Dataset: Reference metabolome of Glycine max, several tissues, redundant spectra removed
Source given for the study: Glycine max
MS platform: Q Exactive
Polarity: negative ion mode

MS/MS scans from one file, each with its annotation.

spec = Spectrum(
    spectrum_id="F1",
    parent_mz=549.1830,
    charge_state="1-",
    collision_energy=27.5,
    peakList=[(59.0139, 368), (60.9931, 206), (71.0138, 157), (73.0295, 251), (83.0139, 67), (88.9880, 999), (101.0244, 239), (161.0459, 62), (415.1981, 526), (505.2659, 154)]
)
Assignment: Tentative composition C23H33O15-. Estimated probability 0.73.
Peaks:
m/z 59.0139 C2H3O2-
m/z 60.9931 CHO3-
m/z 71.0138 C3H3O2-
m/z 73.0295 C3H5O2-
m/z 83.0139 C4H3O2-
m/z 88.9880 C2HO4-
m/z 101.0244 C4H5O3-
m/z 161.0459 C6H9O5-
m/z 415.1981 C20H31O9- (loss of C3H2O6)

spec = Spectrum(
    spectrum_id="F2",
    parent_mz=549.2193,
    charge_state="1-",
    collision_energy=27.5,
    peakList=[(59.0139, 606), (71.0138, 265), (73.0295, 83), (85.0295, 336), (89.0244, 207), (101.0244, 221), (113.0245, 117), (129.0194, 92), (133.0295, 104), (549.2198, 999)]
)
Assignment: Likely formula C24H38O14 ([M-H]-, ion C24H37O14-). Class: Fatty Acyls. Estimated probability 0.96.
Peaks:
m/z 59.0139 C2H3O2-
m/z 71.0138 C3H3O2-
m/z 73.0295 C3H5O2-
m/z 85.0295 C4H5O2-
m/z 89.0244 C3H5O3-
m/z 101.0244 C4H5O3-
m/z 113.0245 C5H5O3-
m/z 129.0194 C5H5O4-
m/z 133.0295 C8H5O2-
m/z 549.2198 precursor
Ranked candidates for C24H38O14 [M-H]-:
O=C(O)CC1CCC(=O)C1CC=CCCOC1OC(CO)C(O)C(O)C1OC1OC(CO)C(O)C(O)C1O (in silico) (0.10)
CC=CC(CC1C(=O)CCC1CC(=O)O)OC1OC(CO)C(OC2OC(CO)C(O)C(O)C2O)C(O)C1O (0.05)
other (0.85)

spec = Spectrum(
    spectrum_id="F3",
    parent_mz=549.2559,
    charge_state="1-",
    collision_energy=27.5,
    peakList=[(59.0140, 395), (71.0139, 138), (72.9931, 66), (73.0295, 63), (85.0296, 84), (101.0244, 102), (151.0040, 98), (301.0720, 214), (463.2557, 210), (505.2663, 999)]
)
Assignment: Likely formula C25H42O13 ([M-H]-, ion C25H41O13-). Estimated probability 0.95.
Peaks:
m/z 59.0140 C2H3O2-
m/z 71.0139 C3H3O2-
m/z 72.9931 C2HO3-
m/z 73.0295 C3H5O2-
m/z 85.0296 C4H5O2-
m/z 101.0244 C4H5O3-
m/z 301.0720 C16H13O6-
m/z 463.2557 C22H39O10- (loss of C3H2O3)
m/z 505.2663 C24H41O11- (loss of CO2)

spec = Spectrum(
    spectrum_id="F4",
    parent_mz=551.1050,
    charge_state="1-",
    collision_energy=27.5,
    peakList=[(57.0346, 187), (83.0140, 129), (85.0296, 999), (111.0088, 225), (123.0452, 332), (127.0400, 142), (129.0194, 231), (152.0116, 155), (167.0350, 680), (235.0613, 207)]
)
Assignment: Likely formula C24H24O15 ([M-H]-, ion C24H23O15-). Estimated probability 1.00.
Peaks:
m/z 57.0346 C3H5O-
m/z 83.0140 C4H3O2-
m/z 85.0296 C4H5O2-
m/z 111.0088 C5H3O3-
m/z 123.0452 C7H7O2-
m/z 127.0400 C6H7O3-
m/z 129.0194 C5H5O4-
m/z 152.0116 C7H4O4-•
m/z 167.0350 C8H7O4-
m/z 235.0613 C12H11O5-

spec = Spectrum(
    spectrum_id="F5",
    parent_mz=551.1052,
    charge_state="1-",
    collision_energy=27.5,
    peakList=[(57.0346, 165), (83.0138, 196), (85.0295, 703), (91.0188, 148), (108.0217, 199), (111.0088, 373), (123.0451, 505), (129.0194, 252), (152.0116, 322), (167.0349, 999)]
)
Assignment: Likely formula C24H24O15 ([M-H]-, ion C24H23O15-). Estimated probability 1.00.
Peaks:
m/z 57.0346 C3H5O-
m/z 83.0138 C4H3O2-
m/z 85.0295 C4H5O2-
m/z 108.0217 C6H4O2-•
m/z 111.0088 C5H3O3-
m/z 123.0451 C7H7O2-
m/z 129.0194 C5H5O4-
m/z 152.0116 C7H4O4-•
m/z 167.0349 C8H7O4-

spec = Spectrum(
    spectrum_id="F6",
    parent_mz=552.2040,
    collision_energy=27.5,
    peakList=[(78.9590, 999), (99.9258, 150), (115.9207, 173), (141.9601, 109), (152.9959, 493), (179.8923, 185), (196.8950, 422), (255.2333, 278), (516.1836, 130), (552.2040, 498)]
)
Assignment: Unknown.

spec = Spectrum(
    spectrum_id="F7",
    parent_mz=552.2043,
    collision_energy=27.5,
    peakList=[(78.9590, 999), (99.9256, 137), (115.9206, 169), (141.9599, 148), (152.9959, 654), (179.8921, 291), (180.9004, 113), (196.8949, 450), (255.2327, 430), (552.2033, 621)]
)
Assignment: Unassigned.

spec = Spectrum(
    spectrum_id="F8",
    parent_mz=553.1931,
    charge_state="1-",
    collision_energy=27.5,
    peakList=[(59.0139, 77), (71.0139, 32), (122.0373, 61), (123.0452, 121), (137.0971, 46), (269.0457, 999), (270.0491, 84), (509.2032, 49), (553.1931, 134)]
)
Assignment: Formula C26H34O13 ([M-H]-), rings plus double bonds: 10. No structure assigned.
Peaks:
m/z 59.0139 C2H3O2-
m/z 123.0452 C7H7O2-
m/z 137.0971 C9H13O-
m/z 269.0457 C15H9O5-
m/z 509.2032 C25H33O11- (loss of CO2)
m/z 553.1931 precursor

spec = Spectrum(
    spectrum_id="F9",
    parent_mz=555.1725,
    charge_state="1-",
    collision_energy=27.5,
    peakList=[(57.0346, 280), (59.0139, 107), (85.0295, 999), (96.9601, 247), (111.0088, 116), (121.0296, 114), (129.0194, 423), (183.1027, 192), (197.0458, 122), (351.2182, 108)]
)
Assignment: Likely formula C25H32O14 ([M-H]-, ion C25H31O14-). Estimated probability 1.00.
Peaks:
m/z 57.0346 C3H5O-
m/z 59.0139 C2H3O2-
m/z 85.0295 C4H5O2-
m/z 111.0088 C5H3O3-
m/z 121.0296 C7H5O2-
m/z 129.0194 C5H5O4-
m/z 183.1027 C10H15O3-
m/z 197.0458 C9H9O5-

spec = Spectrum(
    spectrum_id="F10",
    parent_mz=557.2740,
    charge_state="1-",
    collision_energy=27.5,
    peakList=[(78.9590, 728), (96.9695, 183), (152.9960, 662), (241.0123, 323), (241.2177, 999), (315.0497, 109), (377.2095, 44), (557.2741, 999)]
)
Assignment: Level 3: LPI 15:0 | C24H47O12P | [M-H]-.
Peaks:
m/z 78.9590 O3P-
m/z 96.9695 H2O4P-
m/z 152.9960 C3H6O5P-
m/z 241.0123 C6H10O8P-
m/z 241.2177 C15H29O2-
m/z 377.2095 C18H34O6P- (loss of C6H12O6)
m/z 557.2741 precursor

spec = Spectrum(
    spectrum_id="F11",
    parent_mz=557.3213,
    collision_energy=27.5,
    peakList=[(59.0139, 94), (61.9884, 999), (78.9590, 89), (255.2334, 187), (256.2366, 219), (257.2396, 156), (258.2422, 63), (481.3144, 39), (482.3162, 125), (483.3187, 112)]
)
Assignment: No confident match or formula.

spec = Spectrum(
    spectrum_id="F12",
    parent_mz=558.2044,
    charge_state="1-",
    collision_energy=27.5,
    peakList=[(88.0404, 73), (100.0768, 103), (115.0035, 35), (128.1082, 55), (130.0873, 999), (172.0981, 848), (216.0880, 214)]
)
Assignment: Precursor ion composition C21H36NO16-; no structure assigned.
Peaks:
m/z 88.0404 C3H6NO2-
m/z 100.0768 C5H10NO-
m/z 128.1082 C7H14NO-
m/z 130.0873 C6H12NO2-
m/z 172.0981 C8H14NO3-
m/z 216.0880 C9H14NO5-

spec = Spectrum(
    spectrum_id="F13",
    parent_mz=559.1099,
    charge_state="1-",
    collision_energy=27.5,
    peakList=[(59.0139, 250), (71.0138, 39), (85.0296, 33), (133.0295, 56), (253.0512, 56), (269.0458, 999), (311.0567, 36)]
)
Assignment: Likely formula C26H24O14 ([M-H]-, ion C26H23O14-). Estimated probability 0.83.
Peaks:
m/z 59.0139 C2H3O2-
m/z 133.0295 C8H5O2-
m/z 253.0512 C15H9O4-
m/z 269.0458 C15H9O5-

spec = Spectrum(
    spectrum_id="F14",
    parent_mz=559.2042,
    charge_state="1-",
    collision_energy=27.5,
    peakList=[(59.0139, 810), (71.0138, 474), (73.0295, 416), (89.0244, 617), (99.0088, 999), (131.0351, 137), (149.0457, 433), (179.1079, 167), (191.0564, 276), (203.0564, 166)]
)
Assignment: Level 3: related to the [M+HCOO]- ion of Coreoside b, OCC=CC#CC#CC=CCCC(CCO)OC1OC(CO)C(O)C(O)C1OC1OCC(O)C(O)C1O, with -CH2 (-14.0157 Da). So [M+HCOO]- of C24H34O12. The link is tentative.
Peaks:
m/z 59.0139 C2H3O2-
m/z 71.0138 C3H3O2-
m/z 73.0295 C3H5O2-
m/z 89.0244 C3H5O3-
m/z 99.0088 C4H3O3-
m/z 131.0351 C5H7O4-
m/z 149.0457 C5H9O5-
m/z 191.0564 C7H11O6-

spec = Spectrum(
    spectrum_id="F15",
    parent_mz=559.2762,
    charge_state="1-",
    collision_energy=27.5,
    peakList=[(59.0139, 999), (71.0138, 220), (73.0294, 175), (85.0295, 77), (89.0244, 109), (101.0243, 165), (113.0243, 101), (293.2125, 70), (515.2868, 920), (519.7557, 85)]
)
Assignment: Composition C27H43O12-; not identified further. Estimated probability 1.00.
Peaks:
m/z 59.0139 C2H3O2-
m/z 71.0138 C3H3O2-
m/z 73.0294 C3H5O2-
m/z 85.0295 C4H5O2-
m/z 89.0244 C3H5O3-
m/z 101.0243 C4H5O3-
m/z 113.0243 C5H5O3-
m/z 293.2125 C18H29O3-
m/z 515.2868 C26H43O10- (loss of CO2)

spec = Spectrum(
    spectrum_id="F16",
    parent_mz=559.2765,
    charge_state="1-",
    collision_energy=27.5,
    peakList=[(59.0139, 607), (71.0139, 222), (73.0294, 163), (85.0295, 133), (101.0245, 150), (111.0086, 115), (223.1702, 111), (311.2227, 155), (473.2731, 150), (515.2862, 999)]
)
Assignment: Likely formula C27H44O12 ([M-H]-, ion C27H43O12-). Estimated probability 0.95.
Peaks:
m/z 59.0139 C2H3O2-
m/z 71.0139 C3H3O2-
m/z 73.0294 C3H5O2-
m/z 85.0295 C4H5O2-
m/z 101.0245 C4H5O3-
m/z 111.0086 C5H3O3-
m/z 223.1702 C14H23O2-
m/z 311.2227 C18H31O4-
m/z 473.2731 C24H41O9- (loss of C3H2O3)
m/z 515.2862 C26H43O10- (loss of CO2)

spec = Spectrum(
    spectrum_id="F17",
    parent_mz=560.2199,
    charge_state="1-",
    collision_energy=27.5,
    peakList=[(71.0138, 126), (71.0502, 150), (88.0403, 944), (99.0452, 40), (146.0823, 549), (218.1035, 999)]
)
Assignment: Level 4: C21H38NO16-.
Peaks:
m/z 71.0138 C3H3O2-
m/z 71.0502 C4H7O-
m/z 88.0403 C3H6NO2-
m/z 99.0452 C5H7O2-
m/z 146.0823 C6H12NO3-
m/z 218.1035 C9H16NO5-

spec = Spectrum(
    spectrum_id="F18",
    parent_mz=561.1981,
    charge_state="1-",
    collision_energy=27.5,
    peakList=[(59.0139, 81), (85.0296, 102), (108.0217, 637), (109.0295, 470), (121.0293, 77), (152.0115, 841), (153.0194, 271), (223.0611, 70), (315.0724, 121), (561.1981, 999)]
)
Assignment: Likely formula C28H34O12 ([M-H]-, ion C28H33O12-). Estimated probability 0.92.
Peaks:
m/z 59.0139 C2H3O2-
m/z 85.0296 C4H5O2-
m/z 108.0217 C6H4O2-•
m/z 109.0295 C6H5O2-
m/z 121.0293 C7H5O2-
m/z 152.0115 C7H4O4-•
m/z 153.0194 C7H5O4-
m/z 223.0611 C11H11O5-
m/z 315.0724 C13H15O9-
m/z 561.1981 precursor

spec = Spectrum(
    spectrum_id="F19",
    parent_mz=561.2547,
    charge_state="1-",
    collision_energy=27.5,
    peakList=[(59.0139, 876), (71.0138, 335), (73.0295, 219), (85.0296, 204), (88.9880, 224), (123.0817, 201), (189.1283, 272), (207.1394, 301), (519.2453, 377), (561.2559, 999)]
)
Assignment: Composition C26H41O13-; not identified further. Estimated probability 0.99.
Peaks:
m/z 59.0139 C2H3O2-
m/z 71.0138 C3H3O2-
m/z 73.0295 C3H5O2-
m/z 85.0296 C4H5O2-
m/z 88.9880 C2HO4-
m/z 123.0817 C8H11O-
m/z 189.1283 C13H17O-
m/z 207.1394 C13H19O2-
m/z 519.2453 C24H39O12- (loss of C2H2O)
m/z 561.2559 precursor

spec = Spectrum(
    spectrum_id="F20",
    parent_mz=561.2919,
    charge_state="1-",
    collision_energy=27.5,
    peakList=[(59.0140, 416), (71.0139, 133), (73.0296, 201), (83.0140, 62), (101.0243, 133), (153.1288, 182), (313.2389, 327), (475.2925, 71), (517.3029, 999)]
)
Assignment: Composition C27H45O12-; not identified further. Estimated probability 1.00.
Peaks:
m/z 59.0140 C2H3O2-
m/z 71.0139 C3H3O2-
m/z 73.0296 C3H5O2-
m/z 83.0140 C4H3O2-
m/z 101.0243 C4H5O3-
m/z 153.1288 C10H17O-
m/z 313.2389 C18H33O4-
m/z 475.2925 C24H43O9- (loss of C3H2O3)
m/z 517.3029 C26H45O10- (loss of CO2)

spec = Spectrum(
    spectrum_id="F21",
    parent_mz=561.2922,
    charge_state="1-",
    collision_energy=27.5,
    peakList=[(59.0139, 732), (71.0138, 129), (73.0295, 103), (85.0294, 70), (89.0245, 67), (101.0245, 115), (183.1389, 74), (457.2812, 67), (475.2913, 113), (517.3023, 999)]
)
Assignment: Likely formula C27H46O12 ([M-H]-, ion C27H45O12-). Estimated probability 0.99.
Peaks:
m/z 59.0139 C2H3O2-
m/z 71.0138 C3H3O2-
m/z 73.0295 C3H5O2-
m/z 85.0294 C4H5O2-
m/z 89.0245 C3H5O3-
m/z 101.0245 C4H5O3-
m/z 183.1389 C11H19O2-
m/z 457.2812 C24H41O8- (loss of C3H4O4)
m/z 475.2913 C24H43O9- (loss of C3H2O3)
m/z 517.3023 C26H45O10- (loss of CO2)

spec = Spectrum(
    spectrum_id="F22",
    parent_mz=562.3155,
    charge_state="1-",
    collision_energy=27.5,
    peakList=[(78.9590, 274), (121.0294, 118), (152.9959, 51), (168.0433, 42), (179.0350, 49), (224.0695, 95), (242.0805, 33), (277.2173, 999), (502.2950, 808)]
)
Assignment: Level 3: LPC 18:3 | C26H48NO7P | [M+HCOO]-.
Peaks:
m/z 78.9590 O3P-
m/z 121.0294 C7H5O2-
m/z 152.9959 C3H6O5P-
m/z 168.0433 C4H11NO4P-
m/z 179.0350 C9H7O4-
m/z 224.0695 C7H15NO5P-
m/z 277.2173 C18H29O2-
m/z 502.2950 C25H45NO7P- (loss of C2H4O2)

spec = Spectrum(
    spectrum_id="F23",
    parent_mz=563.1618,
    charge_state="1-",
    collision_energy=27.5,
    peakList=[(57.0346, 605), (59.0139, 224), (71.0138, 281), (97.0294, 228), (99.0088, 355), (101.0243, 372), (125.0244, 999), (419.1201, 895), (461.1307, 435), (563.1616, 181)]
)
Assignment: Composition C23H31O16-; not identified further. Estimated probability 0.98.
Peaks:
m/z 57.0346 C3H5O-
m/z 59.0139 C2H3O2-
m/z 71.0138 C3H3O2-
m/z 97.0294 C5H5O2-
m/z 99.0088 C4H3O3-
m/z 101.0243 C4H5O3-
m/z 125.0244 C6H5O3-
m/z 419.1201 C17H23O12- (loss of C6H8O4)
m/z 461.1307 C19H25O13- (loss of C4H6O3)
m/z 563.1616 precursor

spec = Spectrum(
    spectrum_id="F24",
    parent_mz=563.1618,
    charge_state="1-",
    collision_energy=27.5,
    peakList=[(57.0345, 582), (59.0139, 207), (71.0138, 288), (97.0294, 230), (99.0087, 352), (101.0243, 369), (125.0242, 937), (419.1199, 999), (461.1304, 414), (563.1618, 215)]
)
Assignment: Composition C23H31O16-; not identified further. Estimated probability 0.98.
Peaks:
m/z 57.0345 C3H5O-
m/z 59.0139 C2H3O2-
m/z 71.0138 C3H3O2-
m/z 97.0294 C5H5O2-
m/z 99.0087 C4H3O3-
m/z 101.0243 C4H5O3-
m/z 125.0242 C6H5O3-
m/z 419.1199 C17H23O12- (loss of C6H8O4)
m/z 461.1304 C19H25O13- (loss of C4H6O3)
m/z 563.1618 precursor

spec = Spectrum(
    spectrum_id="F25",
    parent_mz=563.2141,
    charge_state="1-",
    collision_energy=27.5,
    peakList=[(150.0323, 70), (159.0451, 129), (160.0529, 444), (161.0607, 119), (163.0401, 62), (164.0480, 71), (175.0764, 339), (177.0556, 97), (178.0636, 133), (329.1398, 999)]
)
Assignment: Likely formula C28H36O12 ([M-H]-, ion C28H35O12-). Class: Lignan glycosides. Estimated probability 0.98.
Peaks:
m/z 159.0451 C10H7O2-
m/z 160.0529 C10H8O2-•
m/z 161.0607 C10H9O2-
m/z 163.0401 C9H7O3-
m/z 175.0764 C11H11O2-
m/z 177.0556 C10H9O3-
m/z 178.0636 C10H10O3-•
m/z 329.1398 C19H21O5-
Ranked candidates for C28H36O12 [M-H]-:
COc1cc(CC2COC(c3ccc(OC4OC(COC(C)=O)C(O)C(O)C4O)c(OC)c3)C2CO)ccc1O (0.19)
other (0.81)

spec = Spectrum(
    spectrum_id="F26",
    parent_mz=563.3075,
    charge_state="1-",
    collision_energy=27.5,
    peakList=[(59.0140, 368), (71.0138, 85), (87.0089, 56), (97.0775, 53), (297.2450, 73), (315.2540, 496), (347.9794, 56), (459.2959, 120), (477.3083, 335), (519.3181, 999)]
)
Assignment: Likely formula C27H48O12 ([M-H]-, ion C27H47O12-). Estimated probability 0.96.
Peaks:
m/z 59.0140 C2H3O2-
m/z 71.0138 C3H3O2-
m/z 87.0089 C3H3O3-
m/z 315.2540 C18H35O4-
m/z 459.2959 C24H43O8- (loss of C3H4O4)
m/z 519.3181 C26H47O10- (loss of CO2)

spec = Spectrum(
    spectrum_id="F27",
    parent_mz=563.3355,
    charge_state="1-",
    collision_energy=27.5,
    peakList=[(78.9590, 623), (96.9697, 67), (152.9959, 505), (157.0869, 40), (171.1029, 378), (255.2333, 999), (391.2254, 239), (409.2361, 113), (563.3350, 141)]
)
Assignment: Composition C28H52O9P-; not identified further. Class: Glycerophospholipids. Estimated probability 1.00.
Peaks:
m/z 78.9590 O3P-
m/z 96.9697 H2O4P-
m/z 152.9959 C3H6O5P-
m/z 157.0869 C8H13O3-
m/z 171.1029 C9H15O3-
m/z 255.2333 C16H31O2-
m/z 391.2254 C19H36O6P- (loss of C9H16O3)
m/z 409.2361 C19H38O7P- (loss of C9H14O2)
m/z 563.3350 precursor

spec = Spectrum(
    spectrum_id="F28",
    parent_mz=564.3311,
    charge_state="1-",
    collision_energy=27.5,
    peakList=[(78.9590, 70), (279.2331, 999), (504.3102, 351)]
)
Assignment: lysophosphatidylcholine; LPC 18:2; C26H50NO7P; [M+HCOO]-.
Peaks:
m/z 78.9590 O3P-
m/z 279.2331 C18H31O2-
m/z 504.3102 C25H47NO7P- (loss of C2H4O2)

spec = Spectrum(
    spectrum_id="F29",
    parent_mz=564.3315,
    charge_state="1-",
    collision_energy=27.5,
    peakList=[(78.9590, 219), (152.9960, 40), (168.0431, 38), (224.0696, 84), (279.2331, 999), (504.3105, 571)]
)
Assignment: Level 3: LPC 18:2 | C26H50NO7P | [M+HCOO]-. Double-bond position and branching are not determined.
Peaks:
m/z 78.9590 O3P-
m/z 152.9960 C3H6O5P-
m/z 224.0696 C7H15NO5P-
m/z 279.2331 C18H31O2-
m/z 504.3105 C25H47NO7P- (loss of C2H4O2)

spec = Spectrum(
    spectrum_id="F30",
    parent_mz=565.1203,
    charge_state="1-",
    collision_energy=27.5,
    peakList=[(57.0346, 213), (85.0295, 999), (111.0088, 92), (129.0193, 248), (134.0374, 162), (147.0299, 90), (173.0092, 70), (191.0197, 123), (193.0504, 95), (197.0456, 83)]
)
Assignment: Likely formula C25H26O15 ([M-H]-, ion C25H25O15-). Class: Organooxygen compounds. Estimated probability 0.98.
Peaks:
m/z 57.0346 C3H5O-
m/z 85.0295 C4H5O2-
m/z 111.0088 C5H3O3-
m/z 129.0193 C5H5O4-
m/z 134.0374 C8H6O2-•
m/z 147.0299 C5H7O5-
m/z 173.0092 C6H5O6-
m/z 191.0197 C6H7O7-
m/z 193.0504 C10H9O4-
m/z 197.0456 C9H9O5-
Ranked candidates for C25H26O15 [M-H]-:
COc1cc(C=CC(=O)OC(C(=O)O)C(O)C(O)C(OC(=O)c2cc(OC)c(O)c(OC)c2)C(=O)O)ccc1O (in silico) (0.09)
COc1cc(C=CC(=O)OC(C(O)C(=O)O)C(O)C(OC(=O)c2cc(OC)c(O)c(OC)c2)C(=O)O)ccc1O (in silico) (0.04)
COc1cc(C=CC(=O)OC(C(OC(=O)c2cc(OC)c(O)c(OC)c2)C(=O)O)C(O)C(O)C(=O)O)ccc1O (in silico) (0.03)
other (0.84)
